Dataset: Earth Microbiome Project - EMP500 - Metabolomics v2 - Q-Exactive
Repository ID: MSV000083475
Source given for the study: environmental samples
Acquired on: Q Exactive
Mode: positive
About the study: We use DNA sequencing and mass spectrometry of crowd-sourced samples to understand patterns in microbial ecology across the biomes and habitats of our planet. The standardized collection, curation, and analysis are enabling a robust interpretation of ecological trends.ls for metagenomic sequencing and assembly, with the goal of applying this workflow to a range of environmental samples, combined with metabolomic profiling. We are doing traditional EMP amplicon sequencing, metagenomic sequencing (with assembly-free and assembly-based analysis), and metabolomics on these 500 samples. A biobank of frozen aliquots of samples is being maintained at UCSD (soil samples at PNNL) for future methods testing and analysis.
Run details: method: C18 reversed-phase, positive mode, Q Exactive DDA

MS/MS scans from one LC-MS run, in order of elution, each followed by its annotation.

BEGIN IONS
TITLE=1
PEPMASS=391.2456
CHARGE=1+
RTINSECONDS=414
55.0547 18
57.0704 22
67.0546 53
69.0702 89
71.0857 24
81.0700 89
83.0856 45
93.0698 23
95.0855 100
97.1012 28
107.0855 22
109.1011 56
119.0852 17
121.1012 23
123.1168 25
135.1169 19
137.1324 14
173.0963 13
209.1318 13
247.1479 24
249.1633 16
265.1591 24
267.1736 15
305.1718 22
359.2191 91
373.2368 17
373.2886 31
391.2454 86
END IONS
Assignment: C21H36NaO5+; most likely C21H36O5 as [M+Na]+. No structure assigned. (p = 0.92)

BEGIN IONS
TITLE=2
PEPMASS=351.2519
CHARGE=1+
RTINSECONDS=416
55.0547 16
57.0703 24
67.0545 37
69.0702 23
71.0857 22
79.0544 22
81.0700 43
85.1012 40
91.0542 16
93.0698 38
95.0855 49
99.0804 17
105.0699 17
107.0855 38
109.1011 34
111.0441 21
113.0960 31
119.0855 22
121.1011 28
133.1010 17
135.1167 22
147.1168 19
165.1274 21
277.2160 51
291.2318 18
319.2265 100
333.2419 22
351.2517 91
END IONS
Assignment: Fragments: 277.2160 C18H29O2+, 95.0855 C7H11+, 85.1012 C6H13+, 81.0700 C6H9+. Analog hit: FA 18:3;O | [M+H]+ | delta +56.0262 | +C3H4O. That gives C21H34O4 ([M+H]+). The formula is firmer than the structure.

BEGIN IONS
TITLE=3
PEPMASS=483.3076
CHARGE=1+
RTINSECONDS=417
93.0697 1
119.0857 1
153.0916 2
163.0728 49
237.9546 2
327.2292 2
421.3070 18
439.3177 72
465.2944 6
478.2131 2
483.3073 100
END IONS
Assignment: C28H44NaO5+; most likely C28H44O5 as [M+Na]+. No structure assigned. (p = 0.92)

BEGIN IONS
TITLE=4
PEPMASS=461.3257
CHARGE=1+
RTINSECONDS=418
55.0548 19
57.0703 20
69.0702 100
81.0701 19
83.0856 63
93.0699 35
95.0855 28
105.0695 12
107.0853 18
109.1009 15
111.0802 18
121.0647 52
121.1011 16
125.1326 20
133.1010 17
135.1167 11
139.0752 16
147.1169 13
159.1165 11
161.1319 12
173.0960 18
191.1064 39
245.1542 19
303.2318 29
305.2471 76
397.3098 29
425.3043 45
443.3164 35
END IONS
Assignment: The ion is C28H45O5+. (p = 0.98)

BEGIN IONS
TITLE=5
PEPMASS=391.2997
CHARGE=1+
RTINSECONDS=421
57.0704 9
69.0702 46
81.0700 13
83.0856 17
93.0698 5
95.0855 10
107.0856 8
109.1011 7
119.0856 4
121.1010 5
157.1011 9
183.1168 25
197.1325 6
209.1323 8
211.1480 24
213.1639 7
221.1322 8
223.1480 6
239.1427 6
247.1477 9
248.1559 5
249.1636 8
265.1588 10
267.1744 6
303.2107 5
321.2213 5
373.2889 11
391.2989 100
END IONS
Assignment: The ion is C28H39O+. (p = 0.92)

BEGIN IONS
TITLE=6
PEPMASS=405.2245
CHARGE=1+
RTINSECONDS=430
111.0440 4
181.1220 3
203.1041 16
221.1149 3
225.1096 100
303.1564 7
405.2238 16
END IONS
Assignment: C21H34NaO6+; most likely C21H34O6 as [M+Na]+. No structure assigned. (p = 0.98)

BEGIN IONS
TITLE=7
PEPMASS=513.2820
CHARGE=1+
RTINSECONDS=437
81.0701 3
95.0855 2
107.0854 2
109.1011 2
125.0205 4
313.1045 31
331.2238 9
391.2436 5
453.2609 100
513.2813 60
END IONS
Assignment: Assigned ions: 453.2609 C26H38NaO5+, 331.2238 C19H32NaO3+, 313.1045 C16H18NaO5+, 125.0205 C4H6NaO3+. C28H42NaO7+; most likely C28H42O7 as [M+Na]+. No structure assigned. (p = 0.98)

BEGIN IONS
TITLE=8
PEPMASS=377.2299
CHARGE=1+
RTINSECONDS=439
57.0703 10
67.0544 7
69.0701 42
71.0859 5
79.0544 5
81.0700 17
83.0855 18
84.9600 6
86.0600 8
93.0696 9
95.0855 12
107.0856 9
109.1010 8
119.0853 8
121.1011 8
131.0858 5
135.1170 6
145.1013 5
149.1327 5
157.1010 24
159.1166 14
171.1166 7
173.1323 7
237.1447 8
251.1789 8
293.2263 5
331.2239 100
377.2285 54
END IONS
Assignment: Main product ions: 331.2239 C19H32NaO3+, 157.1010 C12H13+, 83.0855 C6H11+, 69.0701 C5H9+. The ion is C20H34NaO5+. (p = 0.90)

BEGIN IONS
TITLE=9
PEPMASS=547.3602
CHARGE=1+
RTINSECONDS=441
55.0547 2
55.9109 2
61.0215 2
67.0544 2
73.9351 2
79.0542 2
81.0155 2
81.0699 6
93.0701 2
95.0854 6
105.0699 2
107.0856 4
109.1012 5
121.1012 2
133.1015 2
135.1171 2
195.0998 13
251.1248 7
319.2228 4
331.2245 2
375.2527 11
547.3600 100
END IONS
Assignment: Peaks explained: 375.2527 C23H35O4+, 251.1248 C12H20NaO4+, 195.0998 C9H16NaO3+, 95.0854 C7H11+. C30H52NaO7+; most likely C30H52O7 as [M+Na]+. No structure assigned. (p = 0.92)

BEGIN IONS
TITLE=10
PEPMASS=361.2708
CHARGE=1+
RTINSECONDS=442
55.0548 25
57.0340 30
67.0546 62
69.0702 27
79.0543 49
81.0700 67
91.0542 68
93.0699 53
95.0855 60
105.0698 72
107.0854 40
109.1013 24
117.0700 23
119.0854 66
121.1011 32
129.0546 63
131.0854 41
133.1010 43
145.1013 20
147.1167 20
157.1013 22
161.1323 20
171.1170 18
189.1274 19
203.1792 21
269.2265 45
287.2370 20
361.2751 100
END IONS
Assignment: The ion is C21H38NaO3+. This ion alone may not settle the call. (p = 0.91)

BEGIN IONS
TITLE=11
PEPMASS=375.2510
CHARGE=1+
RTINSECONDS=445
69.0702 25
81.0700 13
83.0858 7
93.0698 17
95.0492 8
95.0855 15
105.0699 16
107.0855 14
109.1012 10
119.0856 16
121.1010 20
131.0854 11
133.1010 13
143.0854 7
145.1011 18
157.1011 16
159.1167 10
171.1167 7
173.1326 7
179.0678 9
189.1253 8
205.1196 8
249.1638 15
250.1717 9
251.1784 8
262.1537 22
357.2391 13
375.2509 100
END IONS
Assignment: C21H36NaO4+; most likely C21H36O4 as [M+Na]+. No structure assigned. (p = 0.91)

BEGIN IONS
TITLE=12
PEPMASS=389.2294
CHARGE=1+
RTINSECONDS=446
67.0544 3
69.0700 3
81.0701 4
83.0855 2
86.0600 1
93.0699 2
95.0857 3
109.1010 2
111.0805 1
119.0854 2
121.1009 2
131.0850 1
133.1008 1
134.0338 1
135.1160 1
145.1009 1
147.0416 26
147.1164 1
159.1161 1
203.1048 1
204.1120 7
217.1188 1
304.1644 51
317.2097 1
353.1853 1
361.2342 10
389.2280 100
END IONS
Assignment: The ion is C21H34NaO5+. This ion alone may not settle the call. (p = 0.95)

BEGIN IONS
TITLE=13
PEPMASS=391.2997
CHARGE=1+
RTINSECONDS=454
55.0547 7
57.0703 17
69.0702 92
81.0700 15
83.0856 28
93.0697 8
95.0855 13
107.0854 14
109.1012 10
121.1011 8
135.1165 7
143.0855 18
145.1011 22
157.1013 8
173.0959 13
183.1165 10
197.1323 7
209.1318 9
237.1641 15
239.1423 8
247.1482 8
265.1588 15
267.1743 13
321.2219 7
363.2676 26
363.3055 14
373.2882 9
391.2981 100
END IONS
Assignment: The ion is C28H39O+. (p = 0.97)

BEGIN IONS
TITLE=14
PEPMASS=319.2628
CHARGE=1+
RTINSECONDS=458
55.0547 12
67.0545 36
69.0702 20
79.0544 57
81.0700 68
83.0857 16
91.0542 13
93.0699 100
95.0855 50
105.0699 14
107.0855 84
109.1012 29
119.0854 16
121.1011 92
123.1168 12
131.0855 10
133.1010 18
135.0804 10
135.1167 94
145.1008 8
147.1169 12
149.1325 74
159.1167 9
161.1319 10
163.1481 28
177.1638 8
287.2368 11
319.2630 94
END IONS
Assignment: Peaks explained: 149.1325 C11H17+, 107.0855 C8H11+, 93.0699 C7H9+. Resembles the [M+H-H2O]+ spectrum of FA 18:3;O (m/z 277.2162); the precursor differs by +C3H6. Ion formula C21H35O2+. Probably C3H6 more (longer chain); the site is not known.

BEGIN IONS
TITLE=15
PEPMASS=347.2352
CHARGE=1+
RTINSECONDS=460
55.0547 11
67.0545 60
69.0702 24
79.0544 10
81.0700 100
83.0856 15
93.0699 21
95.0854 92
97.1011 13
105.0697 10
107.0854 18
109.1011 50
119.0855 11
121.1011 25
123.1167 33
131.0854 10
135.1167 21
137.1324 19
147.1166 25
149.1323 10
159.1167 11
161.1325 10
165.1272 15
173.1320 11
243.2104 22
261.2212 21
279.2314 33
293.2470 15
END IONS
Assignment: Level 4: C18H35O4P | [M+H]+.

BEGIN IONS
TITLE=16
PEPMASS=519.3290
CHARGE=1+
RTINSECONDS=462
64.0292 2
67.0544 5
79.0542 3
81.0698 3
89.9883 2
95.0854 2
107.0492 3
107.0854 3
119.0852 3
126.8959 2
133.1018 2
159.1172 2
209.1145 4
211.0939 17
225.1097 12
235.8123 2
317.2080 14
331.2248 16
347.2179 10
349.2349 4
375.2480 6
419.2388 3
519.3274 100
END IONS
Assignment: Assigned ions: 349.2349 C19H34NaO4+, 331.2248 C19H32NaO3+, 317.2080 C18H30NaO3+, 225.1097 C10H18NaO4+, 211.0939 C9H16NaO4+, 67.0544 C5H7+. C28H48NaO7+; most likely C28H48O7 as [M+Na]+. No structure assigned. (p = 0.90)

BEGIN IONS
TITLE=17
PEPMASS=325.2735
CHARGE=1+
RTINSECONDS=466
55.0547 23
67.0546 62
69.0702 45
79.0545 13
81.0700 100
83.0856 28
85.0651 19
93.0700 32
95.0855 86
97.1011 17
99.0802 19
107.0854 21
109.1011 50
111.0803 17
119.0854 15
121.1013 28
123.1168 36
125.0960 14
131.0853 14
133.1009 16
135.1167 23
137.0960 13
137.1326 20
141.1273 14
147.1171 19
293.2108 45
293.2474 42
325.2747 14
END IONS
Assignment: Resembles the [M+H]+ spectrum of FA 18:2;O (m/z 297.2424); the precursor differs by +C2H4. So [M+H]+ of C20H36O3. Most simply C2H4 more (chain two carbons longer, or two methyls), position undetermined. The link is tentative.

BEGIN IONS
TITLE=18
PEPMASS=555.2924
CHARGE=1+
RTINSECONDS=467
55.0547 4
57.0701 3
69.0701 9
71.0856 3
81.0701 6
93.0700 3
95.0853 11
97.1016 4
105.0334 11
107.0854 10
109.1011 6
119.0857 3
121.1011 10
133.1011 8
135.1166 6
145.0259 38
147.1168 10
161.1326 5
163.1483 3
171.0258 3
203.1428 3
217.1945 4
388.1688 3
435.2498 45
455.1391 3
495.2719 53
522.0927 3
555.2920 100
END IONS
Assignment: Fragments: 495.2719 C28H40NaO6+, 435.2498 C26H36NaO4+, 145.0259 C7H6NaO2+, 107.0854 C8H11+, 105.0334 C7H5O+, 95.0853 C7H11+. C30H44NaO8+; most likely C30H44O8 as [M+Na]+. No structure assigned. (p = 0.98)

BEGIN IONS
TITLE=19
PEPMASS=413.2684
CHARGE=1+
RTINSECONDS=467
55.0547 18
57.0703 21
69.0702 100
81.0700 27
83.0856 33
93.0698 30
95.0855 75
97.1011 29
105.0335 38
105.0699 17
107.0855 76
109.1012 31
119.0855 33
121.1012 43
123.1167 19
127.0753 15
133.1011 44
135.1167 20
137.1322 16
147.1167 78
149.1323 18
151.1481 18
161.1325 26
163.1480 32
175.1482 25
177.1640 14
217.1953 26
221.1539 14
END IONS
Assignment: Assigned ions: 119.0855 C9H11+, 107.0855 C8H11+, 105.0335 C7H5O+, 95.0855 C7H11+, 83.0856 C6H11+, 69.0702 C5H9+. Best ion formula, uncertain: C26H37O4+. Class: Prenol lipids. (p = 0.83)

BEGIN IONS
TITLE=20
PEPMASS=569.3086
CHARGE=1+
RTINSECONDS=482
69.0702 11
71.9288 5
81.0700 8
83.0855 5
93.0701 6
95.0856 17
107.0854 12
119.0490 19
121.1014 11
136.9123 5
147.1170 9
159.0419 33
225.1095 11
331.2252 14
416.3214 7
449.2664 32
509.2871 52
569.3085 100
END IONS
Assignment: C31H46NaO8+; most likely C31H46O8 as [M+Na]+. No structure assigned. (p = 0.98)

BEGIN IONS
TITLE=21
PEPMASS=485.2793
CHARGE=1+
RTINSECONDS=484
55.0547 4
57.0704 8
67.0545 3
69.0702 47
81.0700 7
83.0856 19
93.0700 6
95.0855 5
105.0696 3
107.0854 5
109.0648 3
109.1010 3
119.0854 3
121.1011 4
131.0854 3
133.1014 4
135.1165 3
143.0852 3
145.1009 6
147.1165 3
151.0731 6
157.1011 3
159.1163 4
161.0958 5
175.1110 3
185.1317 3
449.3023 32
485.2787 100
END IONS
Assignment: Assigned ions: 449.3023 C28H42NaO3+, 83.0856 C6H11+, 69.0702 C5H9+, 57.0704 C4H9+. C28H43ClNaO3+; most likely C28H43ClO3 as [M+Na]+. No structure assigned. (p = 0.97).
Possible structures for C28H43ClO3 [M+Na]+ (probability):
Yonarasterol G, CC(C)C(C)C=CC(C)C1CCC2C3CC(Cl)C4(O)CC=CC(=O)C4(C)C3C(O)CC12C 0.19
other 0.81

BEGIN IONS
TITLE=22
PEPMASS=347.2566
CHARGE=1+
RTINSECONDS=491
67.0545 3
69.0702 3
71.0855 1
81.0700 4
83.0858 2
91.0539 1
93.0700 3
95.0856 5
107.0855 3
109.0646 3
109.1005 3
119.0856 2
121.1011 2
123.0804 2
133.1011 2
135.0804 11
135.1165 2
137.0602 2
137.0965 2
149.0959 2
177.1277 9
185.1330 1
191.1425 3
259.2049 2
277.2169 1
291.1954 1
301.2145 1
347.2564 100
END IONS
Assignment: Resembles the [M+H]+ spectrum of FA 18:4 ethyl ester (m/z 305.2475); the precursor differs by +C2H2O. That gives C22H34O3 ([M+H]+). The link is tentative.
